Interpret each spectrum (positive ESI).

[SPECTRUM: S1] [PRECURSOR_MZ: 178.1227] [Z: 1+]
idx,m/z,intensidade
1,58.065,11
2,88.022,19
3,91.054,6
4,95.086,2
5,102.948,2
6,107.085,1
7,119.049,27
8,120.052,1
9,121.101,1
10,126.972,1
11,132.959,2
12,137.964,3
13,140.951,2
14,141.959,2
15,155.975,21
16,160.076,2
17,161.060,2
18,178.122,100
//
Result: Ion formula C11H16NO+; adduct and structure open. Retention 8.8 min.
Peak formulas, by exact mass: 58.065 C3H8N+ | 91.054 C7H7+ loss of C4H9NO | 95.086 C7H11+ loss of C4H5NO | 107.085 C8H11+ loss of C3H5NO | 119.049 C8H7O+ loss of C3H9N | 121.101 C9H13+ loss of C2H3NO | 178.122 precursor
Structure candidates for C11H16NO [M]+, most likely first: trimethyl(phenacyl)azanium, C[N+](C)(C)CC(=O)c1ccccc1 23% | (3-formylphenyl)methyl-trimethylazanium, C[N+](C)(C)Cc1cccc(C=O)c1 18% | (2-formylphenyl)methyl-trimethylazanium, C[N+](C)(C)Cc1ccccc1C=O 17% | (4-formylphenyl)methyl-trimethylazanium, C[N+](C)(C)Cc1ccc(C=O)cc1 4% | not listed 38%

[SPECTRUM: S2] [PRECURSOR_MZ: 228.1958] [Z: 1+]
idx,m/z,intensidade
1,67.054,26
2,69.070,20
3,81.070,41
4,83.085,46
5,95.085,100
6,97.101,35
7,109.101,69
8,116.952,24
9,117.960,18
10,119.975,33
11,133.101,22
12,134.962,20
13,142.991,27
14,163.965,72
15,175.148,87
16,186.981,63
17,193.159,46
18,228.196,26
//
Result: Ion formula C13H26NO2+; adduct and structure open. Retention 8.8 min.
Peak formulas, by exact mass: 67.054 C5H7+ | 69.070 C5H9+ | 81.070 C6H9+ | 83.085 C6H11+ | 95.085 C7H11+ | 97.101 C7H13+ | 109.101 C8H13+ | 133.101 C10H13+ loss of C3H13NO2 | 175.148 C13H19+ loss of 2 H2O + NH3 | 193.159 C13H21O+ loss of H2O + NH3 | 228.196 precursor

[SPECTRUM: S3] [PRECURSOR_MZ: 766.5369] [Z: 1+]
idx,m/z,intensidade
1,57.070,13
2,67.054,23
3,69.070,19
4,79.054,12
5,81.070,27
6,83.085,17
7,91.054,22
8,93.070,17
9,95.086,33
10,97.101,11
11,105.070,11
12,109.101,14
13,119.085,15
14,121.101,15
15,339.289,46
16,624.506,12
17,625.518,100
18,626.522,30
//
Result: Ion formula C43H77NO8P+; adduct and structure open. Likely class: Glycerophospholipids. Retention 8.8 min.
Peak formulas, by exact mass: 57.070 C4H9+ | 67.054 C5H7+ | 69.070 C5H9+ | 79.054 C6H7+ | 81.070 C6H9+ | 83.085 C6H11+ | 91.054 C7H7+ | 93.070 C7H9+ | 95.086 C7H11+ | 97.101 C7H13+ | 105.070 C8H9+ | 109.101 C8H13+ | 119.085 C9H11+ | 121.101 C9H13+ | 339.289 C21H39O3+ | 625.518 C41H69O4+

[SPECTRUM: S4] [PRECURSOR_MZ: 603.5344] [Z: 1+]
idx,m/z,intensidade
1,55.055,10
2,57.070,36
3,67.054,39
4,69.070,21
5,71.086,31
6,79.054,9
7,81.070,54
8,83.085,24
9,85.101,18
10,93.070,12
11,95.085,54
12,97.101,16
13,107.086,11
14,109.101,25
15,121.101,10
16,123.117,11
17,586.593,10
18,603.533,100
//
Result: Likely formula C39H72O5 ([M+H-H2O]+, ion C39H71O4+). Likely class: Glycerolipids. Retention 8.8 min.
Peak formulas, by exact mass: 55.055 C4H7+ | 57.070 C4H9+ | 67.054 C5H7+ | 69.070 C5H9+ | 71.086 C5H11+ | 79.054 C6H7+ | 81.070 C6H9+ | 83.085 C6H11+ | 85.101 C6H13+ | 93.070 C7H9+ | 95.085 C7H11+ | 97.101 C7H13+ | 107.086 C8H11+ | 109.101 C8H13+ | 121.101 C9H13+ | 123.117 C9H15+ | 603.533 precursor

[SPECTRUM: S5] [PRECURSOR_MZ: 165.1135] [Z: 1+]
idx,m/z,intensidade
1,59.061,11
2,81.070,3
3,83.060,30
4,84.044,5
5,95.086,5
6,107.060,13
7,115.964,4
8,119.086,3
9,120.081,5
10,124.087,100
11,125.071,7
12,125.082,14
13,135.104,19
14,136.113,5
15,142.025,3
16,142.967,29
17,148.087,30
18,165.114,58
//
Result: Ion formula C8H13N4+; adduct and structure open. Retention 8.9 min.
Peak formulas, by exact mass: 59.061 C2H7N2+ | 83.060 C4H7N2+ loss of C4H6N2 | 107.060 C6H7N2+ loss of C2H6N2 | 124.087 C6H10N3+ loss of C2H3N | 125.082 C5H9N4+ loss of C3H4 | 148.087 C8H10N3+ loss of NH3 | 165.114 precursor

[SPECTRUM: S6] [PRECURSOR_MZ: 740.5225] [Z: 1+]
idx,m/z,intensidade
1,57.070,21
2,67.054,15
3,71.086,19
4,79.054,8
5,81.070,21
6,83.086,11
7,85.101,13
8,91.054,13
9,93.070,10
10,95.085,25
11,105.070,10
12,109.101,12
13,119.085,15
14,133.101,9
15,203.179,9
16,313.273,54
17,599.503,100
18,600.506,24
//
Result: Level 3: PE 36:4 | C41H74NO8P | [M+H]+. Sum composition; the individual chains are not resolved. Retention 8.9 min.
Peak formulas, by exact mass: 57.070 C4H9+ | 67.054 C5H7+ | 71.086 C5H11+ | 79.054 C6H7+ | 81.070 C6H9+ | 83.086 C6H11+ | 85.101 C6H13+ | 91.054 C7H7+ | 93.070 C7H9+ | 95.085 C7H11+ | 105.070 C8H9+ | 109.101 C8H13+ | 119.085 C9H11+ | 133.101 C10H13+ | 203.179 C15H23+ | 313.273 C19H37O3+ | 599.503 C39H67O4+

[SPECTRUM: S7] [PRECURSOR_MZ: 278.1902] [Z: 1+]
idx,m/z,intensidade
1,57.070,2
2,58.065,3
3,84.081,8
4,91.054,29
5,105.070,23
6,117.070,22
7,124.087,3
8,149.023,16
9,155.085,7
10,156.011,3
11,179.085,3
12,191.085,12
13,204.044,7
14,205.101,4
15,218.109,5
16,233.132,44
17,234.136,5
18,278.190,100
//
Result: Ion formula C20H24N+; adduct and structure open. Likely class: Dibenzocycloheptenes. Retention 8.9 min.
Peak formulas, by exact mass: 57.070 C4H9+ | 58.065 C3H8N+ | 84.081 C5H10N+ | 91.054 C7H7+ | 105.070 C8H9+ | 117.070 C9H9+ | 155.085 C12H11+ | 179.085 C14H11+ loss of C6H13N | 191.085 C15H11+ loss of C5H13N | 205.101 C16H13+ loss of C4H11N | 218.109 C17H14+• | 233.132 C18H17+ loss of C2H7N | 278.190 precursor

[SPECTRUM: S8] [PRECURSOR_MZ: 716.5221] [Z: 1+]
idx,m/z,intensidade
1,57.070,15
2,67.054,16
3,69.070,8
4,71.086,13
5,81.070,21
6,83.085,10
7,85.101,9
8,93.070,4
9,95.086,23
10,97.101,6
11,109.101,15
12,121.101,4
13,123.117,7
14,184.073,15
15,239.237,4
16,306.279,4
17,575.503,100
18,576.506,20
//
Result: Ion formula C39H75NO8P+; adduct and structure open. Likely class: Glycerophospholipids. Retention 8.9 min.
Peak formulas, by exact mass: 57.070 C4H9+ | 67.054 C5H7+ | 69.070 C5H9+ | 71.086 C5H11+ | 81.070 C6H9+ | 83.085 C6H11+ | 85.101 C6H13+ | 93.070 C7H9+ | 95.086 C7H11+ | 97.101 C7H13+ | 109.101 C8H13+ | 121.101 C9H13+ | 123.117 C9H15+ | 184.073 C5H15NO4P+ | 306.279 C20H36NO+ | 575.503 C37H67O4+

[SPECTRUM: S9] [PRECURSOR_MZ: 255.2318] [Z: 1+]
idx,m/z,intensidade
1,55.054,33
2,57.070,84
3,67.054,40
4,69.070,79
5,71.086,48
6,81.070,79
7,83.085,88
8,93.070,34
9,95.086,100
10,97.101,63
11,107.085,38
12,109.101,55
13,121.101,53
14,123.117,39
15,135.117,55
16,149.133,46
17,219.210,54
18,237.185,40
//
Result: Ion formula C16H31O2+; adduct and structure open. Likely class: Fatty Acyls. Retention 8.9 min.
Peak formulas, by exact mass: 55.054 C4H7+ | 57.070 C4H9+ | 67.054 C5H7+ | 69.070 C5H9+ | 71.086 C5H11+ | 81.070 C6H9+ | 83.085 C6H11+ | 93.070 C7H9+ | 95.086 C7H11+ | 97.101 C7H13+ | 107.085 C8H11+ | 109.101 C8H13+ | 121.101 C9H13+ | 123.117 C9H15+ | 135.117 C10H15+ | 219.210 C16H27+ loss of 2 H2O

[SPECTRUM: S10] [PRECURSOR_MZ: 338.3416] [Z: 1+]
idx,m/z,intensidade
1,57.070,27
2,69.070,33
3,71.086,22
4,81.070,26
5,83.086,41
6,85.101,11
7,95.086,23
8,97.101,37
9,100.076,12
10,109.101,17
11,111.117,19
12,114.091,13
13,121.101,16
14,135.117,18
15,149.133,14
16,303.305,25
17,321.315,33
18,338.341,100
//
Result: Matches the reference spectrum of FA 22:1 amide: C22H43NO, ion [M+H]+. Compound class: fatty acid amide. Retention 8.9 min.
Peak formulas, by exact mass: 57.070 C4H9+ | 69.070 C5H9+ | 71.086 C5H11+ | 81.070 C6H9+ | 83.086 C6H11+ | 85.101 C6H13+ | 95.086 C7H11+ | 97.101 C7H13+ | 100.076 C5H10NO+ | 109.101 C8H13+ | 111.117 C8H15+ | 114.091 C6H12NO+ | 121.101 C9H13+ | 135.117 C10H15+ | 149.133 C11H17+ | 303.305 C22H39+ loss of H2O + NH3 | 321.315 C22H41O+ loss of NH3 | 338.341 precursor

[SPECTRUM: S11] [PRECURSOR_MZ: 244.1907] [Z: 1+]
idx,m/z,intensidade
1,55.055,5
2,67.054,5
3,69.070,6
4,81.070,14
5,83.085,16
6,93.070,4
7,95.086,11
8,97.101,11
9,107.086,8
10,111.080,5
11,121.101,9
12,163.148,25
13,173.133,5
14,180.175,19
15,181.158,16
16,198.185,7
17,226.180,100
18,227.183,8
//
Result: Likely formula C13H25NO3 ([M+H]+, ion C13H26NO3+). Likely class: Fatty Acyls. Retention 8.9 min.
Peak formulas, by exact mass: 55.055 C4H7+ | 67.054 C5H7+ | 69.070 C5H9+ | 81.070 C6H9+ | 83.085 C6H11+ | 93.070 C7H9+ | 95.086 C7H11+ | 97.101 C7H13+ | 107.086 C8H11+ | 111.080 C7H11O+ | 121.101 C9H13+ | 163.148 C12H19+ loss of CH7NO3 | 173.133 C13H17+ loss of H9NO3 | 180.175 C12H22N+ loss of CH2O2 + H2O | 181.158 C12H21O+ loss of CH5NO2 | 198.185 C12H24NO+ loss of CH2O2 | 226.180 C13H24NO2+ loss of H2O
Structure candidates for C13H25NO3 [M+H]+, most likely first: 13-amino-13-oxotridecanoic acid, NC(=O)CCCCCCCCCCCC(=O)O (in silico) 21% | not listed 79%

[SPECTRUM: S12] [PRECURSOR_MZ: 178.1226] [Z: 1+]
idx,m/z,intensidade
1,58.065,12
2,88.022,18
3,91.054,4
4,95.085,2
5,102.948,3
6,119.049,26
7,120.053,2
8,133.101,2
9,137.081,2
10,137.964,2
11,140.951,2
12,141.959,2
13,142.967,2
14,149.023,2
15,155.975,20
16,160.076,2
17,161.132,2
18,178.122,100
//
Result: Ion formula C11H16NO+; adduct and structure open. Retention 9.0 min.
Peak formulas, by exact mass: 58.065 C3H8N+ | 91.054 C7H7+ loss of C4H9NO | 95.085 C7H11+ loss of C4H5NO | 119.049 C8H7O+ loss of C3H9N | 133.101 C10H13+ loss of CH3NO | 178.122 precursor
Structure candidates for C11H16NO [M]+, most likely first: trimethyl(phenacyl)azanium, C[N+](C)(C)CC(=O)c1ccccc1 23% | (3-formylphenyl)methyl-trimethylazanium, C[N+](C)(C)Cc1cccc(C=O)c1 18% | (2-formylphenyl)methyl-trimethylazanium, C[N+](C)(C)Cc1ccccc1C=O 17% | (4-formylphenyl)methyl-trimethylazanium, C[N+](C)(C)Cc1ccc(C=O)cc1 4% | not listed 38%

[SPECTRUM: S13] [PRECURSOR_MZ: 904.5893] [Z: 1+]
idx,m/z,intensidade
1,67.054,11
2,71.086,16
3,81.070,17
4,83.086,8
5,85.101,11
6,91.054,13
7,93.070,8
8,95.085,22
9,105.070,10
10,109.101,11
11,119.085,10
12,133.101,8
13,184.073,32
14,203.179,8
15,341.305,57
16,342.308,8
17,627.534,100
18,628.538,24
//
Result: Tentative composition C47H87NO13P+. Retention 9.0 min.
Peak formulas, by exact mass: 67.054 C5H7+ | 71.086 C5H11+ | 81.070 C6H9+ | 83.086 C6H11+ | 85.101 C6H13+ | 91.054 C7H7+ | 93.070 C7H9+ | 95.085 C7H11+ | 105.070 C8H9+ | 109.101 C8H13+ | 119.085 C9H11+ | 133.101 C10H13+ | 184.073 C5H15NO4P+ | 203.179 C15H23+ | 341.305 C21H41O3+ | 627.534 C41H71O4+

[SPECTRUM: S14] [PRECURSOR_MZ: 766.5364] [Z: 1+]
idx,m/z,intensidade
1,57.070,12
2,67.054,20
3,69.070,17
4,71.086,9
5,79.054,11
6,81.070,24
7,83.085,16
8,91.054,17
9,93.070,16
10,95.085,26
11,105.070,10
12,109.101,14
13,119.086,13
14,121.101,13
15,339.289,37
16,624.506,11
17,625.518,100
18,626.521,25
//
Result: Ion formula C43H77NO8P+; adduct and structure open. Likely class: Glycerophospholipids. Retention 9.0 min.
Peak formulas, by exact mass: 57.070 C4H9+ | 67.054 C5H7+ | 69.070 C5H9+ | 71.086 C5H11+ | 79.054 C6H7+ | 81.070 C6H9+ | 83.085 C6H11+ | 91.054 C7H7+ | 93.070 C7H9+ | 95.085 C7H11+ | 105.070 C8H9+ | 109.101 C8H13+ | 119.086 C9H11+ | 121.101 C9H13+ | 339.289 C21H39O3+ | 625.518 C41H69O4+

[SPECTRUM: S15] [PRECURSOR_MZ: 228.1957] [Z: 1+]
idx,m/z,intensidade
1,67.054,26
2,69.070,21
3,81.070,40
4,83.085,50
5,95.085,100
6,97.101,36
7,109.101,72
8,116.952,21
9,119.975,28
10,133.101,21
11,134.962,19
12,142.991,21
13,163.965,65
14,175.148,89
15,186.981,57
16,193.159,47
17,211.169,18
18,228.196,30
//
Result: Ion formula C13H26NO2+; adduct and structure open. Retention 9.0 min.
Peak formulas, by exact mass: 67.054 C5H7+ | 69.070 C5H9+ | 81.070 C6H9+ | 83.085 C6H11+ | 95.085 C7H11+ | 97.101 C7H13+ | 109.101 C8H13+ | 133.101 C10H13+ loss of C3H13NO2 | 175.148 C13H19+ loss of 2 H2O + NH3 | 193.159 C13H21O+ loss of H2O + NH3 | 211.169 C13H23O2+ loss of NH3 | 228.196 precursor

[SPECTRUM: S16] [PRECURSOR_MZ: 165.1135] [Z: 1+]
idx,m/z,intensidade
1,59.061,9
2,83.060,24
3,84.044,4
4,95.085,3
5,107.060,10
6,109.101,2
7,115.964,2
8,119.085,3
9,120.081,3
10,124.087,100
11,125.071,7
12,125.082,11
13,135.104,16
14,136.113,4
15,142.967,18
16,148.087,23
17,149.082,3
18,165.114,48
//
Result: Ion formula C8H13N4+; adduct and structure open. Retention 9.1 min.
Peak formulas, by exact mass: 59.061 C2H7N2+ | 83.060 C4H7N2+ loss of C4H6N2 | 107.060 C6H7N2+ loss of C2H6N2 | 124.087 C6H10N3+ loss of C2H3N | 125.082 C5H9N4+ loss of C3H4 | 148.087 C8H10N3+ loss of NH3 | 165.114 precursor

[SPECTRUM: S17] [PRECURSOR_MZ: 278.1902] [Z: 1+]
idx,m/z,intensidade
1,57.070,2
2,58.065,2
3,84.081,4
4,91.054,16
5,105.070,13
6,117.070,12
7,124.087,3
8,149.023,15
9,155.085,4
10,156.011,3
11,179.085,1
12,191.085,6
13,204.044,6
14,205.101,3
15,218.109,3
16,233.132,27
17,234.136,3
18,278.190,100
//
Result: Ion formula C20H24N+; adduct and structure open. Likely class: Dibenzocycloheptenes. Retention 9.1 min.
Peak formulas, by exact mass: 57.070 C4H9+ | 58.065 C3H8N+ | 84.081 C5H10N+ | 91.054 C7H7+ | 105.070 C8H9+ | 117.070 C9H9+ | 155.085 C12H11+ | 179.085 C14H11+ loss of C6H13N | 191.085 C15H11+ loss of C5H13N | 205.101 C16H13+ loss of C4H11N | 218.109 C17H14+• | 233.132 C18H17+ loss of C2H7N | 278.190 precursor

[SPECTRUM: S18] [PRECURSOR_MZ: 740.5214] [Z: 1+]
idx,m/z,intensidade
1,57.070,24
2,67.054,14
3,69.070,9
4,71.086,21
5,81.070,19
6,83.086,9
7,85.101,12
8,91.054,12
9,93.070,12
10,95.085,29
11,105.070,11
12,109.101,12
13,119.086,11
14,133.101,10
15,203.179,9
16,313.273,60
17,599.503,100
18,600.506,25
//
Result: Ion formula C41H75NO8P+; adduct and structure open. Likely class: Glycerophospholipids. Retention 9.1 min.
Peak formulas, by exact mass: 57.070 C4H9+ | 67.054 C5H7+ | 69.070 C5H9+ | 71.086 C5H11+ | 81.070 C6H9+ | 83.086 C6H11+ | 85.101 C6H13+ | 91.054 C7H7+ | 93.070 C7H9+ | 95.085 C7H11+ | 105.070 C8H9+ | 109.101 C8H13+ | 119.086 C9H11+ | 133.101 C10H13+ | 203.179 C15H23+ | 313.273 C19H37O3+ | 599.503 C39H67O4+

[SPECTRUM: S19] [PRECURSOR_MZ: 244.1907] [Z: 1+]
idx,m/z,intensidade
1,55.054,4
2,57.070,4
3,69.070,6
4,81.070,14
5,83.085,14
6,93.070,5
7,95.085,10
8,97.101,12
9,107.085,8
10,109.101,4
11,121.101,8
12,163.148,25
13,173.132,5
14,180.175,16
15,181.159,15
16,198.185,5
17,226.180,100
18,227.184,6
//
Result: Likely formula C13H25NO3 ([M+H]+, ion C13H26NO3+). Likely class: Fatty Acyls. Retention 9.1 min.
Peak formulas, by exact mass: 55.054 C4H7+ | 69.070 C5H9+ | 81.070 C6H9+ | 83.085 C6H11+ | 93.070 C7H9+ | 95.085 C7H11+ | 97.101 C7H13+ | 107.085 C8H11+ | 121.101 C9H13+ | 163.148 C12H19+ loss of CH7NO3 | 173.132 C13H17+ loss of H9NO3 | 180.175 C12H22N+ loss of CH2O2 + H2O | 181.159 C12H21O+ loss of CH5NO2 | 198.185 C12H24NO+ loss of CH2O2 | 226.180 C13H24NO2+ loss of H2O
Structure candidates for C13H25NO3 [M+H]+, most likely first: 13-amino-13-oxotridecanoic acid, NC(=O)CCCCCCCCCCCC(=O)O (in silico) 21% | not listed 79%

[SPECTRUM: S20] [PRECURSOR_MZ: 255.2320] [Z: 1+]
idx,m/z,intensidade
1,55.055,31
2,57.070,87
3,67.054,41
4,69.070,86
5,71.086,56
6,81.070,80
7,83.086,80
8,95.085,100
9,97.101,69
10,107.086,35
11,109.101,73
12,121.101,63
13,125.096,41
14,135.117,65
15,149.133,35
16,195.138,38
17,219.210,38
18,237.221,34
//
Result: Ion formula C16H31O2+; adduct and structure open. Likely class: Fatty Acyls. Retention 9.1 min.
Peak formulas, by exact mass: 55.055 C4H7+ | 57.070 C4H9+ | 67.054 C5H7+ | 69.070 C5H9+ | 71.086 C5H11+ | 81.070 C6H9+ | 83.086 C6H11+ | 95.085 C7H11+ | 97.101 C7H13+ | 107.086 C8H11+ | 109.101 C8H13+ | 121.101 C9H13+ | 125.096 C8H13O+ | 135.117 C10H15+ | 219.210 C16H27+ loss of 2 H2O | 237.221 C16H29O+ loss of H2O

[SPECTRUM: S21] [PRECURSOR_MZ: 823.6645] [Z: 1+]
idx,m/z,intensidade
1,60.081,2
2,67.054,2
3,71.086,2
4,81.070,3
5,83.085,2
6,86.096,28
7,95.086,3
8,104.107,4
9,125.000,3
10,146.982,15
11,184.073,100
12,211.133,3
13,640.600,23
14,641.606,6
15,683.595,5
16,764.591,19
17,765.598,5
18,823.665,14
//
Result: Ion formula C46H93N2NaO6P+; adduct and structure open. Likely class: Sphingolipids. Retention 9.2 min.
Peak formulas, by exact mass: 86.096 C5H12N+ | 146.982 C2H5NaO4P+ | 640.600 C41H79NNaO2+ | 764.591 C43H84NNaO6P+ loss of C3H9N | 823.665 precursor

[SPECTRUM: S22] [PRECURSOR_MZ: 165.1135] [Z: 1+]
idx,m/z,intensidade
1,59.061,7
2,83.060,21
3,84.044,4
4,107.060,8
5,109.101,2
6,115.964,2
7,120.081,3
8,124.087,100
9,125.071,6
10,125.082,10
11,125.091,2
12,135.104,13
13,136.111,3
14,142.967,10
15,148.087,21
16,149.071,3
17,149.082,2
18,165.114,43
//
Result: Ion formula C8H13N4+; adduct and structure open. Retention 9.2 min.
Peak formulas, by exact mass: 59.061 C2H7N2+ | 83.060 C4H7N2+ loss of C4H6N2 | 107.060 C6H7N2+ loss of C2H6N2 | 124.087 C6H10N3+ loss of C2H3N | 125.082 C5H9N4+ loss of C3H4 | 148.087 C8H10N3+ loss of NH3 | 165.114 precursor

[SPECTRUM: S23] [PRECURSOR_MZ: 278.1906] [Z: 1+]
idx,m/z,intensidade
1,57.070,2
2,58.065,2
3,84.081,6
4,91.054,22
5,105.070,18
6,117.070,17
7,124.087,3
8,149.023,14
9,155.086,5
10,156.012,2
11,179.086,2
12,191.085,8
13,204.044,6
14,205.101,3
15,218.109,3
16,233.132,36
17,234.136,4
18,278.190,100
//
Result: Ion formula C20H24N+; adduct and structure open. Likely class: Dibenzocycloheptenes. Retention 9.3 min.
Peak formulas, by exact mass: 57.070 C4H9+ | 58.065 C3H8N+ | 84.081 C5H10N+ | 91.054 C7H7+ | 105.070 C8H9+ | 117.070 C9H9+ | 155.086 C12H11+ | 179.086 C14H11+ loss of C6H13N | 191.085 C15H11+ loss of C5H13N | 205.101 C16H13+ loss of C4H11N | 233.132 C18H17+ loss of C2H7N | 278.190 precursor

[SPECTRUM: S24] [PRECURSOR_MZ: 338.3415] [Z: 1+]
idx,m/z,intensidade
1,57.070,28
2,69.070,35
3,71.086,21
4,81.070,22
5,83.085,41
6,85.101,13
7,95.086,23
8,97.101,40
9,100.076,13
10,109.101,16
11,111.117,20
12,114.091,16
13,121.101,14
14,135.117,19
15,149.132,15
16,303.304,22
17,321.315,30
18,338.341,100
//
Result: FA 22:1 amide, C22H43NO, [M+H]+ (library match). Compound class: fatty acid amide. Retention 9.3 min.
Peak formulas, by exact mass: 57.070 C4H9+ | 69.070 C5H9+ | 71.086 C5H11+ | 81.070 C6H9+ | 83.085 C6H11+ | 85.101 C6H13+ | 95.086 C7H11+ | 97.101 C7H13+ | 100.076 C5H10NO+ | 109.101 C8H13+ | 111.117 C8H15+ | 114.091 C6H12NO+ | 121.101 C9H13+ | 135.117 C10H15+ | 149.132 C11H17+ | 303.304 C22H39+ loss of H2O + NH3 | 321.315 C22H41O+ loss of NH3 | 338.341 precursor

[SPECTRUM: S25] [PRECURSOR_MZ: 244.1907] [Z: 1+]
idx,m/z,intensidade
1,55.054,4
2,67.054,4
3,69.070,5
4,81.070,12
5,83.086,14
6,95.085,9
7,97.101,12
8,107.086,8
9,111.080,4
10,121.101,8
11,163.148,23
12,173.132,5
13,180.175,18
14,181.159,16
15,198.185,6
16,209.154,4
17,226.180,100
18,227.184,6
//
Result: Likely formula C13H25NO3 ([M+H]+, ion C13H26NO3+). Likely class: Fatty Acyls. Retention 9.3 min.
Peak formulas, by exact mass: 67.054 C5H7+ | 69.070 C5H9+ | 81.070 C6H9+ | 83.086 C6H11+ | 95.085 C7H11+ | 97.101 C7H13+ | 107.086 C8H11+ | 121.101 C9H13+ | 163.148 C12H19+ loss of CH7NO3 | 173.132 C13H17+ loss of H9NO3 | 180.175 C12H22N+ loss of CH2O2 + H2O | 181.159 C12H21O+ loss of CH5NO2 | 198.185 C12H24NO+ loss of CH2O2 | 226.180 C13H24NO2+ loss of H2O
Structure candidates for C13H25NO3 [M+H]+, most likely first: 13-amino-13-oxotridecanoic acid, NC(=O)CCCCCCCCCCCC(=O)O (in silico) 21% | not listed 79%

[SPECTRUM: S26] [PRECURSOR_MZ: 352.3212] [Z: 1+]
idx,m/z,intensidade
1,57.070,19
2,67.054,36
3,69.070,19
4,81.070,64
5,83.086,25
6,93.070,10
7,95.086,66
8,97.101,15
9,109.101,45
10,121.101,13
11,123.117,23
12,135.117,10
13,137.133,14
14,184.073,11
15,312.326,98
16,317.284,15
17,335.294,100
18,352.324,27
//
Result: Ion formula C22H42NO2+; adduct and structure open. Retention 9.4 min.
Peak formulas, by exact mass: 57.070 C4H9+ | 67.054 C5H7+ | 69.070 C5H9+ | 81.070 C6H9+ | 83.086 C6H11+ | 93.070 C7H9+ | 95.086 C7H11+ | 97.101 C7H13+ | 109.101 C8H13+ | 121.101 C9H13+ | 123.117 C9H15+ | 135.117 C10H15+ | 137.133 C10H17+ | 317.284 C22H37O+ loss of H2O + NH3 | 335.294 C22H39O2+ loss of NH3 | 352.324 precursor

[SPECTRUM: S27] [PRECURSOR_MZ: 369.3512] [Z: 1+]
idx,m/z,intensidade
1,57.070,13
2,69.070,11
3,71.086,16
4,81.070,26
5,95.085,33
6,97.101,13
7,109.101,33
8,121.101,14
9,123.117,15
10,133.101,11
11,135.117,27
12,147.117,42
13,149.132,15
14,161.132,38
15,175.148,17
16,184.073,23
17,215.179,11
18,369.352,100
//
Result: Formula only (level 4): ion C27H45+; adduct uncertain. Retention 9.4 min.
Peak formulas, by exact mass: 57.070 C4H9+ | 69.070 C5H9+ | 71.086 C5H11+ | 81.070 C6H9+ | 95.085 C7H11+ | 97.101 C7H13+ | 109.101 C8H13+ | 121.101 C9H13+ | 123.117 C9H15+ | 133.101 C10H13+ | 135.117 C10H15+ | 147.117 C11H15+ | 149.132 C11H17+ | 161.132 C12H17+ | 175.148 C13H19+ | 215.179 C16H23+ | 369.352 precursor

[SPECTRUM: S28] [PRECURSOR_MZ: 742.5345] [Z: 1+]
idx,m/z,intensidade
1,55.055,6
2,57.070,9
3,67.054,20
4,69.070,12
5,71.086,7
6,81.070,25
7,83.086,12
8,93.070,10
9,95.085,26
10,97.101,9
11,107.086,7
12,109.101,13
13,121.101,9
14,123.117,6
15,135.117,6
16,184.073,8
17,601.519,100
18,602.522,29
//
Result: Ion formula C41H77NO8P+; adduct and structure open. Likely class: Glycerophospholipids. Retention 9.4 min.
Peak formulas, by exact mass: 55.055 C4H7+ | 57.070 C4H9+ | 67.054 C5H7+ | 69.070 C5H9+ | 71.086 C5H11+ | 81.070 C6H9+ | 83.086 C6H11+ | 93.070 C7H9+ | 95.085 C7H11+ | 97.101 C7H13+ | 107.086 C8H11+ | 109.101 C8H13+ | 121.101 C9H13+ | 123.117 C9H15+ | 135.117 C10H15+ | 184.073 C5H15NO4P+ | 601.519 C39H69O4+

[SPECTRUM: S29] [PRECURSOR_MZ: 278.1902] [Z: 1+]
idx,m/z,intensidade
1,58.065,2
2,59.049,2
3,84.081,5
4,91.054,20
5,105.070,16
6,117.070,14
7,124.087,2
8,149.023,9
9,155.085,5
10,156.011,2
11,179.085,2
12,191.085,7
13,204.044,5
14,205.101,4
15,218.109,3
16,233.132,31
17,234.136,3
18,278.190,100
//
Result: Ion formula C20H24N+; adduct and structure open. Likely class: Dibenzocycloheptenes. Retention 9.4 min.
Peak formulas, by exact mass: 58.065 C3H8N+ | 84.081 C5H10N+ | 91.054 C7H7+ | 105.070 C8H9+ | 117.070 C9H9+ | 155.085 C12H11+ | 179.085 C14H11+ loss of C6H13N | 191.085 C15H11+ loss of C5H13N | 205.101 C16H13+ loss of C4H11N | 218.109 C17H14+• | 233.132 C18H17+ loss of C2H7N | 278.190 precursor

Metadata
Mass spectrometer: Q Exactive
Preparation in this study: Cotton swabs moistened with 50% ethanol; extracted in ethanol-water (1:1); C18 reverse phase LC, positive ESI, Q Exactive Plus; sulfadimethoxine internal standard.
This injection: method: C18 positive ESI Q Exactive Plus; run type: standard
Study: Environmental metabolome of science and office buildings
Tags: built environment
